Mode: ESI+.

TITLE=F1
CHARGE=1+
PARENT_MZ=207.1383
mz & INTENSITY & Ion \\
207.1382 & 1000 & C13H19O2+ precursor \\
189.1276 & 622 & C13H17O+ loss of H2O \\
179.1433 & 244 & C12H19O+ loss of CO \\
165.1276 & 583 & C11H17O+ loss of C2H2O \\
161.1329 & 314 & C12H17+ loss of CH2O2 \\
151.0756 & 687 & C9H11O2+ loss of C4H8 \\
149.0965 & 284 & C10H13O+ loss of C3H6O \\
147.1171 & 541 & C11H15+ loss of C2H4O2 \\
123.0806 & 234 & C8H11O+ loss of C5H8O \\
121.1014 & 277 & C9H13+ loss of C4H6O2 \\
119.0857 & 273 & C9H11+ loss of C4H8O2 \\
109.1014 & 571 & C8H13+ loss of C5H6O2 \\
109.0651 & 215 & C7H9O+ loss of C6H10O \\
107.0857 & 340 & C8H11+ \\
END
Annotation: Composition C13H19O2+; not identified further. (p = 1.00). RT 7.3 min.

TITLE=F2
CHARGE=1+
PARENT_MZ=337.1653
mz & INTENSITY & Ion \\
337.1640 & 935 & C18H25O6+ precursor \\
319.1909 & 476 &  \\
319.1542 & 667 & C18H23O5+ loss of H2O \\
273.1492 & 588 & C17H21O3+ loss of CH2O2 + H2O \\
259.1335 & 480 & C16H19O3+ loss of C2H6O3 \\
245.1544 & 386 & C16H21O2+ loss of C2H4O4 \\
241.1229 & 474 & C16H17O2+ loss of C2H8O4 \\
235.1332 & 1000 & C14H19O3+ \\
231.1387 & 366 & C15H19O2+ \\
213.1278 & 516 & C15H17O+ \\
171.1169 & 440 & C13H15+ \\
151.0757 & 477 & C9H11O2+ \\
119.0858 & 365 & C9H11+ \\
107.0857 & 386 & C8H11+ \\
END
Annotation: Composition C18H25O6+; not identified further. (p = 1.00). RT 7.4 min.

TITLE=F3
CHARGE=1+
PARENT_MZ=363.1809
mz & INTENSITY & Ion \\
363.1805 & 1000 & C20H27O6+ precursor \\
345.1703 & 822 & C20H25O5+ loss of H2O \\
327.1597 & 388 & C20H23O4+ loss of 2 H2O \\
317.1754 & 379 & C19H25O4+ loss of CH2O2 \\
299.1648 & 510 & C19H23O3+ loss of CH2O2 + H2O \\
285.1493 & 295 & C18H21O3+ loss of C2H6O3 \\
257.1540 & 275 & C17H21O2+ \\
159.1172 & 309 & C12H15+ \\
157.1014 & 273 & C12H13+ \\
145.1014 & 264 & C11H13+ \\
133.1013 & 281 & C10H13+ \\
119.0856 & 320 & C9H11+ \\
107.0857 & 362 & C8H11+ \\
87.0443 & 335 & C4H7O2+ \\
END
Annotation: Composition C20H27O6+; not identified further. (p = 1.00). RT 7.4 min.

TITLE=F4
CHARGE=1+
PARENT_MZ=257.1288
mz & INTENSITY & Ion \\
257.1292 & 1000 & C15H17N2O2+ precursor \\
242.1053 & 581 & C14H14N2O2+• \\
241.0974 & 84 & C14H13N2O2+ loss of CH4 \\
240.1025 & 67 & C15H14NO2+ loss of NH3 \\
229.1334 & 627 & C14H17N2O+ loss of CO \\
229.0970 & 359 & C13H13N2O2+ loss of C2H4 \\
228.0892 & 409 & C13H12N2O2+• \\
227.0818 & 59 & C13H11N2O2+ loss of C2H6 \\
213.0663 & 65 & C12H9N2O2+ loss of C3H8 \\
212.1074 & 205 & C14H14NO+ loss of CH3NO \\
201.1390 & 90 & C13H17N2+ loss of C2O2 \\
200.0942 & 113 & C12H12N2O+• \\
197.0832 & 70 & C13H11NO+• \\
184.1124 & 86 & C13H14N+ loss of C2H3NO2 \\
END
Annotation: Composition C15H17N2O2+; not identified further. (p = 1.00). RT 7.4 min.

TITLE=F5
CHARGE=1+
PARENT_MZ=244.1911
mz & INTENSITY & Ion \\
226.1805 & 1000 & C13H24NO2+ loss of H2O \\
208.1698 & 118 & C13H22NO+ loss of 2 H2O \\
198.1854 & 59 & C12H24NO+ loss of CH2O2 \\
181.1588 & 65 & C12H21O+ loss of CH5NO2 \\
180.1749 & 308 & C12H22N+ loss of CH2O2 + H2O \\
173.1328 & 48 & C13H17+ loss of H9NO3 \\
163.1483 & 159 & C12H19+ loss of CH7NO3 \\
121.1013 & 62 & C9H13+ \\
107.0856 & 64 & C8H11+ \\
97.1013 & 54 & C7H13+ \\
95.0856 & 76 & C7H11+ \\
93.0700 & 33 &  \\
83.0857 & 76 & C6H11+ \\
81.0701 & 86 & C6H9+ \\
END
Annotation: C13H26NO3+; most likely C13H25NO3 as [M+H]+. No structure assigned. Likely class: Fatty Acyls. (p = 0.99). RT 7.4 min.
Ranked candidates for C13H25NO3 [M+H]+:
  13-amino-13-oxotridecanoic acid, NC(=O)CCCCCCCCCCCC(=O)O (in silico): 0.21
  not listed: 0.79

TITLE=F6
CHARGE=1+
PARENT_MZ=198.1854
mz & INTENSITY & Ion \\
198.1855 & 1000 & C12H24NO+ precursor \\
181.1589 & 528 & C12H21O+ loss of NH3 \\
163.1484 & 945 & C12H19+ loss of H2O + NH3 \\
121.1014 & 260 & C9H13+ loss of C3H11NO \\
114.0916 & 217 & C6H12NO+ loss of C6H12 \\
111.0806 & 206 & C7H11O+ loss of C5H13N \\
107.0858 & 321 & C8H11+ loss of C4H13NO \\
100.0759 & 242 & C5H10NO+ loss of C7H14 \\
97.1014 & 473 & C7H13+ \\
97.0649 & 218 & C6H9O+ \\
95.0857 & 256 & C7H11+ \\
93.0699 & 167 & C7H9+ \\
83.0858 & 690 & C6H11+ \\
81.0702 & 327 & C6H9+ \\
END
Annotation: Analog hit: 3-hydroxylauric acid | CCCCCCCCCC(O)CC(=O)O | [M+H-H2O]+ | delta -0.9840 | +HN -O. That gives C12H24NO+. Most simply O replaced by NH (such as acid to amide), position undetermined. RT 7.4 min.

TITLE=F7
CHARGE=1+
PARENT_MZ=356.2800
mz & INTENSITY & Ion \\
356.2803 & 1000 & C20H38NO4+ precursor \\
339.1805 & 19 &  \\
321.1697 & 40 &  \\
303.1594 & 15 &  \\
293.1749 & 19 &  \\
275.1645 & 16 &  \\
217.1432 & 32 & C11H21O4+ \\
140.1435 & 132 & C9H18N+ \\
139.1119 & 12 & C9H15O+ \\
123.1170 & 243 & C9H15+ \\
121.1014 & 13 & C9H13+ \\
95.0857 & 22 & C7H11+ \\
84.0810 & 56 & C5H10N+ \\
81.0701 & 110 & C6H9+ \\
END
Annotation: C20H38NO4+; most likely C20H37NO4 as [M+H]+. No structure assigned. Likely class: Fatty Acyls. (p = 0.99). RT 7.5 min.

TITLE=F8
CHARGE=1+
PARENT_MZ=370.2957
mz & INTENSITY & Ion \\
370.2959 & 1000 & C21H40NO4+ precursor \\
353.1967 & 26 &  \\
353.1590 & 20 &  \\
335.1859 & 106 &  \\
335.1486 & 24 &  \\
317.1751 & 25 &  \\
307.1907 & 17 &  \\
289.1800 & 18 &  \\
217.1432 & 24 & C11H21O4+ \\
154.1592 & 28 & C10H20N+ \\
123.1169 & 192 & C9H15+ \\
98.0966 & 45 & C6H12N+ \\
95.0856 & 19 & C7H11+ \\
81.0701 & 79 & C6H9+ \\
END
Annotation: Composition C21H40NO4+; not identified further. (p = 0.97). RT 7.5 min.

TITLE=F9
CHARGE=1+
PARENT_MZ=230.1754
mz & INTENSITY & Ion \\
198.1490 & 1000 & C11H20NO2+ loss of CH4O \\
180.1384 & 113 & C11H18NO+ loss of CH6O2 \\
170.1541 & 71 & C10H20NO+ loss of C2H4O2 \\
163.1119 & 72 & C11H15O+ loss of CH9NO2 \\
153.1275 & 230 & C10H17O+ loss of C2H7NO2 \\
152.1436 & 179 & C10H18N+ loss of C2H6O3 \\
145.1013 & 34 &  \\
135.1169 & 349 & C10H15+ loss of C2H9NO3 \\
121.1013 & 32 &  \\
107.0856 & 72 & C8H11+ \\
97.0649 & 65 & C6H9O+ \\
95.0856 & 39 &  \\
93.0700 & 60 & C7H9+ \\
81.0701 & 41 & C6H9+ \\
END
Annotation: C12H24NO3+; most likely C12H23NO3 as [M+H]+. No structure assigned. Likely class: Fatty Acyls. (p = 1.00). RT 7.5 min.

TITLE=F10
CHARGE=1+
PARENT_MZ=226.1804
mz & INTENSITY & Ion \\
226.1801 & 1000 & C13H24NO2+ precursor \\
208.1698 & 140 & C13H22NO+ loss of H2O \\
208.0528 & 100 &  \\
198.1855 & 108 &  \\
181.1589 & 108 & C12H21O+ loss of CH3NO \\
180.1749 & 719 & C12H22N+ loss of CH2O2 \\
163.1483 & 353 & C12H19+ loss of CH5NO2 \\
121.1014 & 170 & C9H13+ \\
107.0857 & 190 & C8H11+ \\
97.1013 & 149 & C7H13+ \\
95.0857 & 231 & C7H11+ \\
93.0701 & 111 & C7H9+ \\
83.0858 & 217 & C6H11+ \\
81.0701 & 265 & C6H9+ \\
END
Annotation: Level 3: related to the [M+H-H2O]+ ion of Brassylic acid, O=C(O)CCCCCCCCCCCC(=O)O, with +HN -O (-0.9840 Da). That gives C13H24NO2+. Likely change: O replaced by NH (such as acid to amide). Treat the relationship as a lead only. Possibly an in-source product of F5. RT 7.5 min.

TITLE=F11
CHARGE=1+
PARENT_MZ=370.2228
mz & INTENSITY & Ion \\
353.1968 & 162 & C19H29O6+ loss of NH3 \\
353.1590 & 73 &  \\
335.1856 & 1000 & C19H27O5+ loss of H2O + NH3 \\
335.1496 & 79 &  \\
317.1752 & 110 & C19H25O4+ loss of 2 H2O + NH3 \\
307.1909 & 68 & C18H27O4+ loss of CH5NO2 \\
289.1802 & 84 & C18H25O3+ loss of CH7NO3 \\
251.1283 & 112 & C14H19O4+ \\
233.1176 & 147 &  \\
205.1226 & 128 & C13H17O2+ \\
187.1118 & 67 & C13H15O+ \\
123.1170 & 365 & C9H15+ \\
98.0966 & 76 &  \\
81.0702 & 155 & C6H9+ \\
END
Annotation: Composition C19H32NO6+; not identified further. (p = 1.00). RT 7.5 min.

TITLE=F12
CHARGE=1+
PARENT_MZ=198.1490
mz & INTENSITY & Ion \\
198.1491 & 1000 & C11H20NO2+ precursor \\
180.1384 & 168 & C11H18NO+ loss of H2O \\
170.1542 & 199 & C10H20NO+ loss of CO \\
153.1276 & 415 & C10H17O+ loss of CH3NO \\
152.1436 & 849 & C10H18N+ loss of CH2O2 \\
135.1170 & 934 & C10H15+ loss of CH5NO2 \\
111.1170 & 130 & C8H15+ loss of C3H5NO2 \\
107.0857 & 355 & C8H11+ loss of C3H9NO2 \\
100.0758 & 139 & C5H10NO+ loss of C6H10O \\
97.0650 & 251 & C6H9O+ \\
95.0857 & 163 & C7H11+ \\
93.0701 & 327 & C7H9+ \\
81.0702 & 174 & C6H9+ \\
79.0545 & 151 & C6H7+ \\
END
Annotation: Composition C11H20NO2+; not identified further. (p = 1.00) Possibly an in-source product of F9. RT 7.5 min.

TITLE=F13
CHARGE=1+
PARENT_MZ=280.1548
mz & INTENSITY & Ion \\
263.1282 & 242 & C15H19O4+ loss of NH3 \\
245.1176 & 77 & C15H17O3+ loss of H2O + NH3 \\
217.1227 & 307 & C14H17O2+ loss of CH5NO2 \\
199.1120 & 79 & C14H15O+ loss of CH7NO3 \\
189.0912 & 733 & C12H13O2+ loss of C3H9NO2 \\
171.1171 & 169 & C13H15+ \\
143.0858 & 1000 & C11H11+ \\
129.0700 & 20 &  \\
END
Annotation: C15H22NO4+; most likely C15H18O4 as [M+NH4]+. No structure assigned. (p = 0.99). RT 7.5 min.

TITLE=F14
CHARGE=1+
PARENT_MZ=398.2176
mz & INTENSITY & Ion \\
381.1915 & 590 & C20H29O7+ loss of NH3 \\
363.1807 & 1000 & C20H27O6+ loss of H2O + NH3 \\
349.1651 & 354 & C19H25O6+ loss of CH7NO \\
345.1700 & 539 & C20H25O5+ loss of 2 H2O + NH3 \\
335.1859 & 515 & C19H27O5+ loss of CH5NO2 \\
335.1485 & 219 & C18H23O6+ loss of C2H9NO \\
331.1542 & 296 & C19H23O5+ loss of CH9NO2 \\
321.1701 & 321 & C18H25O5+ loss of C2H7NO2 \\
317.1751 & 466 & C19H25O4+ loss of CH7NO3 \\
303.1595 & 371 & C18H23O4+ loss of C2H9NO3 \\
299.1645 & 283 & C19H23O3+ loss of CH9NO4 \\
285.1490 & 298 & C18H21O3+ \\
257.1543 & 232 & C17H21O2+ \\
243.1380 & 222 &  \\
END
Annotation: C20H32NO7+; most likely C20H28O7 as [M+NH4]+. No structure assigned. (p = 0.99). RT 7.5 min.

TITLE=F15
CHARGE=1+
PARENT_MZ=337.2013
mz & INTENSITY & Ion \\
337.2013 & 976 & C19H29O5+ precursor \\
319.1909 & 144 & C19H27O4+ loss of H2O \\
319.1541 & 155 &  \\
305.1751 & 130 & C18H25O4+ loss of CH4O \\
273.1488 & 118 & C17H21O3+ loss of C2H8O2 \\
235.1333 & 1000 & C14H19O3+ \\
217.1229 & 120 & C14H17O2+ \\
207.1381 & 171 & C13H19O2+ \\
189.1277 & 171 & C13H17O+ \\
175.1119 & 115 & C12H15O+ \\
151.0756 & 370 & C9H11O2+ \\
123.1170 & 294 & C9H15+ \\
97.0286 & 352 & C5H5O2+ \\
83.0494 & 117 & C5H7O+ \\
END
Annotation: Composition C19H29O5+; not identified further. (p = 0.99). RT 7.5 min.

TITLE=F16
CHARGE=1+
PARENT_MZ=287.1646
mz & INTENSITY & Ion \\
287.1647 & 1000 & C18H23O3+ precursor \\
269.1541 & 341 & C18H21O2+ loss of H2O \\
269.1179 & 213 &  \\
255.1388 & 471 & C17H19O2+ loss of CH4O \\
241.1227 & 211 & C16H17O2+ loss of C2H6O \\
227.1436 & 536 & C16H19O+ loss of C2H4O2 \\
223.1127 & 342 & C16H15O+ loss of C2H8O2 \\
213.1280 & 259 & C15H17O+ loss of C3H6O2 \\
209.1333 & 531 & C16H17+ loss of C2H6O3 \\
195.1172 & 391 & C15H15+ loss of C3H8O3 \\
185.1327 & 237 & C14H17+ \\
157.1015 & 240 & C12H13+ \\
143.0857 & 274 & C11H11+ \\
131.0858 & 280 & C10H11+ \\
END
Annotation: Composition C18H23O3+; not identified further. (p = 1.00). RT 7.6 min.

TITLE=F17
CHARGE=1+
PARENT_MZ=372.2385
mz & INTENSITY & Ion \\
305.1750 & 814 & C18H25O4+ loss of CH9NO2 \\
287.1646 & 826 & C18H23O3+ loss of CH11NO3 \\
273.1489 & 259 & C17H21O3+ loss of C2H13NO3 \\
255.1384 & 782 & C17H19O2+ \\
245.1540 & 144 & C16H21O2+ \\
237.1280 & 199 &  \\
227.1435 & 1000 & C16H19O+ \\
213.1278 & 164 &  \\
209.1329 & 418 & C16H17+ \\
195.1172 & 208 & C15H15+ \\
185.1328 & 136 & C14H17+ \\
147.0806 & 176 & C10H11O+ \\
143.0858 & 278 & C11H11+ \\
131.0857 & 149 & C10H11+ \\
END
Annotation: C19H34NO6+; most likely C19H30O6 as [M+NH4]+. No structure assigned. (p = 0.97). RT 7.6 min.

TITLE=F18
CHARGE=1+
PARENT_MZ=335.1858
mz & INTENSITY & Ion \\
335.1856 & 1000 & C19H27O5+ precursor \\
317.2117 & 422 &  \\
317.1752 & 925 & C19H25O4+ loss of H2O \\
299.1645 & 430 & C19H23O3+ loss of 2 H2O \\
271.1696 & 466 & C18H23O2+ loss of CH2O2 + H2O \\
243.1387 & 404 & C16H19O2+ loss of C3H8O3 \\
171.1170 & 415 & C13H15+ \\
157.1015 & 430 & C12H13+ \\
145.1013 & 455 & C11H13+ \\
133.0650 & 444 & C9H9O+ \\
119.0856 & 417 & C9H11+ \\
109.1013 & 443 & C8H13+ \\
107.0856 & 459 & C8H11+ \\
95.0857 & 404 & C7H11+ \\
END
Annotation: Composition C19H27O5+; not identified further. (p = 1.00). RT 7.6 min.

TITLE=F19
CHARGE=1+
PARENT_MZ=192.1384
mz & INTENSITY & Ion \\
192.1385 & 1000 & C12H18NO+ precursor \\
119.0493 & 737 & C8H7O+ from *C(=O)c1cccc(C)c1 \\
100.0758 & 140 & C5H10NO+ from *C(=O)N(CC)CC \\
91.0543 & 26 &  \\
END
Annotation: DEET, CCN(CC)C(=O)c1cccc(C)c1; C12H17NO, [M+H]+. No standard was run. Likely class: Benzene and substituted derivatives. (p = 0.94). RT 7.6 min.
Ranked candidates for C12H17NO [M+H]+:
  DEET, CCN(CC)C(=O)c1cccc(C)c1: 0.94
  not listed: 0.06

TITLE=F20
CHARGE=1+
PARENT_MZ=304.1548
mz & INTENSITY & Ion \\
304.1567 & 70 & C17H22NO4+ precursor \\
287.1284 & 1000 & C17H19O4+ loss of NH3 \\
269.1176 & 452 & C17H17O3+ loss of H2O + NH3 \\
255.1236 & 21 &  \\
251.1075 & 27 &  \\
241.1228 & 410 & C16H17O2+ loss of CH5NO2 \\
225.1279 & 121 & C16H17O+ loss of CH5NO3 \\
223.1123 & 764 & C16H15O+ loss of CH7NO3 \\
208.0884 & 41 &  \\
197.1329 & 67 & C15H17+ \\
195.1174 & 26 &  \\
173.0602 & 39 &  \\
149.0600 & 137 & C9H9O2+ \\
147.0443 & 491 & C9H7O2+ \\
END
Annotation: C17H22NO4+; most likely C17H18O4 as [M+NH4]+. No structure assigned. (p = 0.96). RT 7.6 min.

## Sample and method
Source given for the study: environmental samples
Instrument: Q Exactive
Study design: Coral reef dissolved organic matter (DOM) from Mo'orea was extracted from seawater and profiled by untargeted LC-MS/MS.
Setting: coral reef, Mo'orea
Material: seawater DOM (PPL extract)
Method: Q Exactive LC-MS/MS, PPL extract
Dataset: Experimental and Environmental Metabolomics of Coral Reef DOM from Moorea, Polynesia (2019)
